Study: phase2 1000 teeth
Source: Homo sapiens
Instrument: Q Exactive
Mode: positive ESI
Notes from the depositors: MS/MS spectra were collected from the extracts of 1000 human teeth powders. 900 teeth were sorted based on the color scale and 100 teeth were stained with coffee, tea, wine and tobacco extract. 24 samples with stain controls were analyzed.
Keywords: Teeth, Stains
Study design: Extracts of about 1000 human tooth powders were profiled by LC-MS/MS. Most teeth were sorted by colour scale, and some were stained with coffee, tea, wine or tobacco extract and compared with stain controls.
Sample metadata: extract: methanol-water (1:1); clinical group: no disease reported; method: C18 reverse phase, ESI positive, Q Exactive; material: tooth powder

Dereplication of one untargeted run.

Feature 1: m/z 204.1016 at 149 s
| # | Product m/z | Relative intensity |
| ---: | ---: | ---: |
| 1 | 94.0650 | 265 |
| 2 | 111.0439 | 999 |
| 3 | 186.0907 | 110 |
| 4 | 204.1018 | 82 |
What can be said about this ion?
The ion is C12H14NO2+.
Peaks:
- m/z 94.0650 C6H8N+
- m/z 111.0439 C6H7O2+
- m/z 186.0907 C12H12NO+
- m/z 204.1018 precursor
Structure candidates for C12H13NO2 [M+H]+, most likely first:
- 18% [5-(anilinomethyl)furan-2-yl]methanol, OCc1ccc(CNc2ccccc2)o1
- 82% other

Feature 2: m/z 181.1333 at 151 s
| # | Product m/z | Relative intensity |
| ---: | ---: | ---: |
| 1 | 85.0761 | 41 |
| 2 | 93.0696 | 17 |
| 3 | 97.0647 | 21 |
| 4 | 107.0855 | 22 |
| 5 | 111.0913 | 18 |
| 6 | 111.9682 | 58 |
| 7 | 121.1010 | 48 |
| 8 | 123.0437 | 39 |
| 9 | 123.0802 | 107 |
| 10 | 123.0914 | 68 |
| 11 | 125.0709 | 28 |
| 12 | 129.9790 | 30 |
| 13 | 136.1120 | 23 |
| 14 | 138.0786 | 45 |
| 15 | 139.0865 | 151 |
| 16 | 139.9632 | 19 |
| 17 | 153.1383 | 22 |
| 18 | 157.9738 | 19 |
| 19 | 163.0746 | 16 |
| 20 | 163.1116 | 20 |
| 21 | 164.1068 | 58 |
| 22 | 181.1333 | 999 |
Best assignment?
Ion C10H17N2O+, likely [M+H]+ of C10H16N2O; structure open.
Peaks:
- m/z 85.0761 C4H9N2+
- m/z 93.0696 C7H9+
- m/z 97.0647 C6H9O+
- m/z 107.0855 C8H11+
- m/z 111.0913 C6H11N2+
- m/z 121.1010 C9H13+
- m/z 123.0802 C8H11O+
- m/z 123.0914 C7H11N2+
- m/z 125.0709 C6H9N2O+
- m/z 136.1120 C9H14N+
- m/z 138.0786 C7H10N2O+•
- m/z 139.0865 C7H11N2O+
- m/z 153.1383 C9H17N2+
- m/z 164.1068 C10H14NO+
- m/z 181.1333 precursor

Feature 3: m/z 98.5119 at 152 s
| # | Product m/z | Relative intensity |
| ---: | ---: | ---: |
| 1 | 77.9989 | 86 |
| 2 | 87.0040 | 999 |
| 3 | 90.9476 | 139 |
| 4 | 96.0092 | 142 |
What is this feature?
No confident match or formula.

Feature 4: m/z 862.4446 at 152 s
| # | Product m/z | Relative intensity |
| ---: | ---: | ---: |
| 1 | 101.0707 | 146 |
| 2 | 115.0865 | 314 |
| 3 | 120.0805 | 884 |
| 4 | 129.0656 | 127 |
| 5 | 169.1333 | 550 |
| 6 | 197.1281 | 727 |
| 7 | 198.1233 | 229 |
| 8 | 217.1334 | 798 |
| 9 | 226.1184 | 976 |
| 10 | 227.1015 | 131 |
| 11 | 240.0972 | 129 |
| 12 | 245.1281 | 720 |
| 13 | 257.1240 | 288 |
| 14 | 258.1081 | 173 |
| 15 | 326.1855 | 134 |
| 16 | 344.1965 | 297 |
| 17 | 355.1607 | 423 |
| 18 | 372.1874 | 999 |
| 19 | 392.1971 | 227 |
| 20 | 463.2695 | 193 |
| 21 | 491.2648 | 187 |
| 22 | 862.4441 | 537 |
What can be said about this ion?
Ion C43H60N9O10+, likely [M+H]+ of C43H59N9O10; structure open.
Peaks:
- m/z 101.0707 C4H9N2O+
- m/z 115.0865 C5H11N2O+
- m/z 120.0805 C8H10N+
- m/z 129.0656 C5H9N2O2+
- m/z 169.1333 C9H17N2O+
- m/z 197.1281 C10H17N2O2+
- m/z 198.1233 C9H16N3O2+
- m/z 217.1334 C13H17N2O+
- m/z 226.1184 C10H16N3O3+
- m/z 227.1015 C10H15N2O4+
- m/z 240.0972 C10H14N3O4+
- m/z 245.1281 C14H17N2O2+
- m/z 326.1855 C19H24N3O2+
- m/z 344.1965 C19H26N3O3+
- m/z 862.4441 precursor
Structure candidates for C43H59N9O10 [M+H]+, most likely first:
- 21% CC(C)C(N)C(=O)N1CCCC1C(=O)NC(Cc1ccccc1)C(=O)NC(Cc1ccccc1)C(=O)N1CCCC1C(=O)NC(CCC(N)=O)C(=O)NC(CCC(N)=O)C(=O)O (in silico)
- 79% other

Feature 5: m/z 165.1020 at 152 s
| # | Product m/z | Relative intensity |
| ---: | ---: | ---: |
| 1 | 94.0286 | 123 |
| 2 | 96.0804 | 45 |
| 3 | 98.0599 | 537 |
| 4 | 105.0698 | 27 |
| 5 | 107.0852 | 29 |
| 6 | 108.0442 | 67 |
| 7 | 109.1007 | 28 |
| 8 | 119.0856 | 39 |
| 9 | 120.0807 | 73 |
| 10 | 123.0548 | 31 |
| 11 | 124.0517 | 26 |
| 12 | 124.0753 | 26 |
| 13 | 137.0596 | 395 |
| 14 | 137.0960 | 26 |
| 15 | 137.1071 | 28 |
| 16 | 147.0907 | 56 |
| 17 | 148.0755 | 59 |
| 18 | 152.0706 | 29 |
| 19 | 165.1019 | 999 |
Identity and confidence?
The ion is C9H13N2O+.
Peaks:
- m/z 94.0286 C5H4NO+
- m/z 96.0804 C6H10N+
- m/z 98.0599 C5H8NO+
- m/z 105.0698 C8H9+
- m/z 107.0852 C8H11+
- m/z 108.0442 C6H6NO+
- m/z 109.1007 C8H13+
- m/z 120.0807 C8H10N+
- m/z 123.0548 C6H7N2O+
- m/z 124.0753 C7H10NO+
- m/z 137.1071 C8H13N2+
- m/z 147.0907 C9H11N2+
- m/z 148.0755 C9H10NO+
- m/z 165.1019 precursor

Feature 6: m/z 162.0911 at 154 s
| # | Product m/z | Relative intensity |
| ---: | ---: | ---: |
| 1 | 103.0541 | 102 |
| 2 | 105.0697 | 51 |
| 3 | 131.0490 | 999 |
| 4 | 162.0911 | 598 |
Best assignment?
The ion is C10H12NO+.
Peaks:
- m/z 103.0541 C8H7+
- m/z 105.0697 C8H9+
- m/z 131.0490 C9H7O+
- m/z 162.0911 precursor

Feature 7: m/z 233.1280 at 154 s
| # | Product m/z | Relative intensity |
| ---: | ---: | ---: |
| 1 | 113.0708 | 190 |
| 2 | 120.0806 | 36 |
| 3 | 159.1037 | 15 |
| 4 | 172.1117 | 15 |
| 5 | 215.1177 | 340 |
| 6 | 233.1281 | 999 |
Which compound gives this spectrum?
Ion C13H17N2O2+, likely [M+H]+ of C13H16N2O2; structure open.
Peaks:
- m/z 113.0708 C5H9N2O+
- m/z 120.0806 C8H10N+
- m/z 172.1117 C12H14N+
- m/z 215.1177 C13H15N2O+
- m/z 233.1281 precursor

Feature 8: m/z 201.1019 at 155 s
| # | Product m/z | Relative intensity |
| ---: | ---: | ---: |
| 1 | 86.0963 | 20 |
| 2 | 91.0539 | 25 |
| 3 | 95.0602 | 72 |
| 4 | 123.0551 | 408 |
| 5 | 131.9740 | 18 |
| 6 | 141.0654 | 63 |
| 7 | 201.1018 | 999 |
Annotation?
Ion C12H13N2O+, likely [M+H]+ of C12H12N2O; structure open.
Peaks:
- m/z 91.0539 C7H7+
- m/z 95.0602 C5H7N2+
- m/z 123.0551 C6H7N2O+
- m/z 201.1018 precursor
Structure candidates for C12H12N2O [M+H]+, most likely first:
- 19% 3-benzyl-5-methyl-1H-pyrazin-2-one, Cc1c[nH]c(=O)c(Cc2ccccc2)n1
- 4% Cc1cnc(Cc2ccccc2)c(=O)[nH]1 (in silico)
- 77% other

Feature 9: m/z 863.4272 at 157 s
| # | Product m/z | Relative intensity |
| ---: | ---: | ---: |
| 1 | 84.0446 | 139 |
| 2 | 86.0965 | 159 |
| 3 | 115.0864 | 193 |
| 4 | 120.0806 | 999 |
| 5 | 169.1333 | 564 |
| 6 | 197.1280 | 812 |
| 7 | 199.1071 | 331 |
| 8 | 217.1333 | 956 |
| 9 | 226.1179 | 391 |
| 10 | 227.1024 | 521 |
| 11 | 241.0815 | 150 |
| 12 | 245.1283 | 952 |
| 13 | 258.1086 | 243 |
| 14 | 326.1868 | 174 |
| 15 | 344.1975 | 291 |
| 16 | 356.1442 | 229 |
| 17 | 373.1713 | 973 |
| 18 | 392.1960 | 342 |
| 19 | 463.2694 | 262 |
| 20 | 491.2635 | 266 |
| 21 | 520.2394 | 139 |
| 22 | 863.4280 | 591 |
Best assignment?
Ion C43H59N8O11+, likely [M+H]+ of C43H58N8O11; structure open. Likely class: Peptidomimetics.
Peaks:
- m/z 84.0446 C4H6NO+
- m/z 86.0965 C5H12N+
- m/z 115.0864 C5H11N2O+
- m/z 120.0806 C8H10N+
- m/z 169.1333 C9H17N2O+
- m/z 197.1280 C10H17N2O2+
- m/z 199.1071 C9H15N2O3+
- m/z 217.1333 C13H17N2O+
- m/z 226.1179 C10H16N3O3+
- m/z 245.1283 C14H17N2O2+
- m/z 326.1868 C19H24N3O2+
- m/z 344.1975 C19H26N3O3+
- m/z 520.2394 C24H34N5O8+
- m/z 863.4280 precursor

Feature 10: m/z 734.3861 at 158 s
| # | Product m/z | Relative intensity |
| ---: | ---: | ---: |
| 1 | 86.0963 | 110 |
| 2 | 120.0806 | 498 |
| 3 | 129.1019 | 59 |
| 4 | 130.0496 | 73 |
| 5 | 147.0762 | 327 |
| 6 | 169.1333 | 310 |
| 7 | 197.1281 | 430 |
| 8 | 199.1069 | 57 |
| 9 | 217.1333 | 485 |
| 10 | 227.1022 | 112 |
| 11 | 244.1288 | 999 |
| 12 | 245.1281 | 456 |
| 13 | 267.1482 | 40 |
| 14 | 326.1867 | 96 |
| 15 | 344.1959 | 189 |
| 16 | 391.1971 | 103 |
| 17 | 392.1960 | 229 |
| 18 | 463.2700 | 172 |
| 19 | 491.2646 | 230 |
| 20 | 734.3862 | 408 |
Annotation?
Ion C38H52N7O8+, likely [M+H]+ of C38H51N7O8; structure open. Likely class: Carboxylic acids and derivatives.
Peaks:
- m/z 86.0963 C5H12N+
- m/z 120.0806 C8H10N+
- m/z 129.1019 C6H13N2O+
- m/z 130.0496 C5H8NO3+
- m/z 147.0762 C5H11N2O3+
- m/z 169.1333 C9H17N2O+
- m/z 197.1281 C10H17N2O2+
- m/z 199.1069 C9H15N2O3+
- m/z 217.1333 C13H17N2O+
- m/z 227.1022 C10H15N2O4+
- m/z 245.1281 C14H17N2O2+
- m/z 267.1482 C17H19N2O+
- m/z 326.1867 C19H24N3O2+
- m/z 344.1959 C19H26N3O3+
- m/z 391.1971 C19H27N4O5+
- m/z 392.1960 C23H26N3O3+
- m/z 734.3862 precursor
Structure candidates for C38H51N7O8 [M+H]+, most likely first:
- 21% CC(C)C(N)C(=O)N1CCCC1C(=O)NC(Cc1ccccc1)C(=O)NC(Cc1ccccc1)C(=O)N1CCCC1C(=O)NC(CCC(N)=O)C(=O)O (in silico)
- 79% other

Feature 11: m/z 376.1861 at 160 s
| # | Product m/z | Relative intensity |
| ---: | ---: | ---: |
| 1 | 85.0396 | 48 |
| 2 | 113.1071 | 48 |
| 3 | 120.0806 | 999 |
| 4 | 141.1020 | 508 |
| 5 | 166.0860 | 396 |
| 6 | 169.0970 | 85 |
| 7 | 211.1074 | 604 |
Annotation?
Ion C19H26N3O5+, likely [M+H]+ of C19H25N3O5; structure open. Likely class: Carboxylic acids and derivatives.
Peaks:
- m/z 85.0396 C3H5N2O+
- m/z 113.1071 C6H13N2+
- m/z 120.0806 C8H10N+
- m/z 141.1020 C7H13N2O+
- m/z 166.0860 C9H12NO2+
- m/z 169.0970 C8H13N2O2+
- m/z 211.1074 C10H15N2O3+
Structure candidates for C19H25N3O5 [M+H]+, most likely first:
- 22% CC(C)CC1NC(=O)C(CC(=O)NC(Cc2ccccc2)C(=O)O)NC1=O (in silico)
- 78% other

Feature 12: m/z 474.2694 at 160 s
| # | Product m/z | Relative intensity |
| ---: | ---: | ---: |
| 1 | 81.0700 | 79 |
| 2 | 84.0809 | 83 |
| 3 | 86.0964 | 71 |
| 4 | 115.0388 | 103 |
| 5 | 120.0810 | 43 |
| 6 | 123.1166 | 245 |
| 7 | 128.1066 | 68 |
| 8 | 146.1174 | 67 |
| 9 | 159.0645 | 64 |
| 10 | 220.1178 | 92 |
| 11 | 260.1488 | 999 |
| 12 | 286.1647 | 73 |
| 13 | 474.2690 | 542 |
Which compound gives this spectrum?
Ion C23H40NO9+, likely [M+H]+ of C23H39NO9; structure open. Likely class: Carboxylic acids and derivatives.
Peaks:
- m/z 81.0700 C6H9+
- m/z 84.0809 C5H10N+
- m/z 86.0964 C5H12N+
- m/z 115.0388 C5H7O3+
- m/z 120.0810 C8H10N+
- m/z 123.1166 C9H15+
- m/z 128.1066 C7H14NO+
- m/z 146.1174 C7H16NO2+
- m/z 159.0645 C7H11O4+
- m/z 220.1178 C9H18NO5+
- m/z 260.1488 C12H22NO5+
- m/z 286.1647 C14H24NO5+
- m/z 474.2690 precursor
Structure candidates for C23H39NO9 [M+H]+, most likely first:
- 22% COC(=O)CCC(=O)OCCOCCN1C(C)(C)CC(OC(=O)CCC(=O)OC)CC1(C)C (in silico)
- 78% other
